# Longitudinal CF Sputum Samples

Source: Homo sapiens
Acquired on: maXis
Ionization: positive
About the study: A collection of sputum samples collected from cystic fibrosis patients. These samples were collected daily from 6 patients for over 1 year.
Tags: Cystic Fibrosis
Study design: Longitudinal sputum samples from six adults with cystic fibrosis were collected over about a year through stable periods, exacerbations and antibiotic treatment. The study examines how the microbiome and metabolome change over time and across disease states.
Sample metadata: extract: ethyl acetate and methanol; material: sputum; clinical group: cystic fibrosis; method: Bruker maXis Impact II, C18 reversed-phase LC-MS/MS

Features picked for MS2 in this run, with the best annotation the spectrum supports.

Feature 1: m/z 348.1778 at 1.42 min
# Abundant, over 20%
201.123 [C9H17N2O3+]
# Less abundant, 5 to 20%
86.091; 120.064; 141.099; 156.100 [C8H14NO2+]; 184.092 [C4H14N3O5+]; 202.126
# Low abundance, up to 5%
88.035; 102.055; 110.070; 113.102; 130.046; 155.116; 183.108; 215.139 [C10H19N2O3+]
Which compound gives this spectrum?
Ion C14H26N3O7+, likely [M+H]+ of C14H25N3O7; structure open. Estimated probability 0.98.
Possible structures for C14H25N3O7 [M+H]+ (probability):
- Asp-Leu-Thr, CC(C)CC(NC(=O)C(N)CC(=O)O)C(=O)NC(C(=O)O)C(C)O: 0.06
- Asp-Ile-Thr, CCC(C)C(NC(=O)C(N)CC(=O)O)C(=O)NC(C(=O)O)C(C)O: 0.06
- other: 0.88

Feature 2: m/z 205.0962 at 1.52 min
# Abundant, over 20%
118.062; 144.078; 146.058; 188.070 [C11H10NO2+ (NH3 lost)]
# Less abundant, 5 to 20%
132.077; 143.071; 147.061; 159.090; 170.058; 189.073
# Low abundance, up to 5%
115.051 [C4H7N2O2+ (C7H6 lost)]; 117.056; 119.064; 130.061; 142.063; 145.081; 160.075 [C10H10NO+ (CH3NO lost)]; 171.061
Best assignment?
[M+H]+, C11H12N2O2, NC(Cc1c[nH]c2ccccc12)C(=O)O, Tryptophan [level 2]

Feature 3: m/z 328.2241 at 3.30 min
# Abundant, over 20%
70.060; 86.092; 215.139 [C10H19N2O3+]; 229.153 [C11H21N2O3+ (C5H9NO lost)]
# Less abundant, 5 to 20%
72.075; 84.041; 98.057; 120.077; 126.051; 129.100; 132.100; 183.112 [C9H15N2O2+]; 183.147; 184.152; 197.126; 201.121; 214.135; 230.156
Identity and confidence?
Ion C16H30N3O4+, likely [M+H]+ of C16H29N3O4; structure open. Estimated probability 0.98.
Possible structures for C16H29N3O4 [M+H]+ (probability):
- Diprotin B, CC(C)CC(NC(=O)C1CCCN1C(=O)C(N)C(C)C)C(=O)O: 0.11
- CCC(C)C(NC(=O)C1CCCN1C(=O)C(N)C(C)C)C(=O)O: 0.09
- other: 0.80

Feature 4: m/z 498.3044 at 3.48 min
# Abundant, over 20%
86.092; 240.143 [C9H22NO6+]; 251.112 [C11H15N4O3+]; 268.139 [C11H18N5O3+]; 399.237; 498.304 [precursor]
# Less abundant, 5 to 20%
70.060; 112.082; 113.067; 115.082; 129.063; 129.099; 209.090; 226.118 [C10H16N3O3+]; 231.170 [C11H23N2O3+]; 269.143; 286.152 [C13H22N2O5+•]; 400.241
What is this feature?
Ion C22H40N7O6+, likely [M+H]+ of C22H39N7O6; structure open. Estimated probability 0.95.
Possible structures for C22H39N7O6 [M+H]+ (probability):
- CC(C)CC(NC(=O)C(CCCNC(=N)N)NC(=O)C1CCC(=O)N1)C(=O)NC(C(=O)O)C(C)C (in silico): 0.12
- CCC(C)C(NC(=O)C(CCCNC(=N)N)NC(=O)C1CCC(=O)N1)C(=O)NC(C(=O)O)C(C)C (in silico): 0.05
- other: 0.83

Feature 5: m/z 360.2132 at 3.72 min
# Abundant, over 20%
70.060; 86.091; 110.068; 120.078; 201.123 [C9H17N2O3+]; 215.138 [C10H19N2O3+]
# Less abundant, 5 to 20%
87.094; 116.069 [C5H10NO2+]; 121.080; 129.102; 141.100; 156.100; 183.111 [C9H15N2O2+]; 202.125; 203.098; 217.133 [C13H17N2O+]; 237.136; 254.156
Identity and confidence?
Composition C16H30N3O6+; not identified further. Estimated probability 0.96.
Possible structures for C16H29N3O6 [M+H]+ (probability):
- Asp-Ile-Leu, CCC(C)C(NC(=O)C(N)CC(=O)O)C(=O)NC(CC(C)C)C(=O)O: 0.10
- Asp-Ile-Ile, CCC(C)C(NC(=O)C(NC(=O)C(N)CC(=O)O)C(C)CC)C(=O)O: 0.10
- Leu-Asp-Ile, CCC(C)C(NC(=O)C(CC(=O)O)NC(=O)C(N)CC(C)C)C(=O)O: 0.07
- Leu-Asp-Leu, CC(C)CC(N)C(=O)NC(CC(=O)O)C(=O)NC(CC(C)C)C(=O)O: 0.07
- Ile-Asp-Ile, CCC(C)C(N)C(=O)NC(CC(=O)O)C(=O)NC(C(=O)O)C(C)CC: 0.07
- other: 0.59
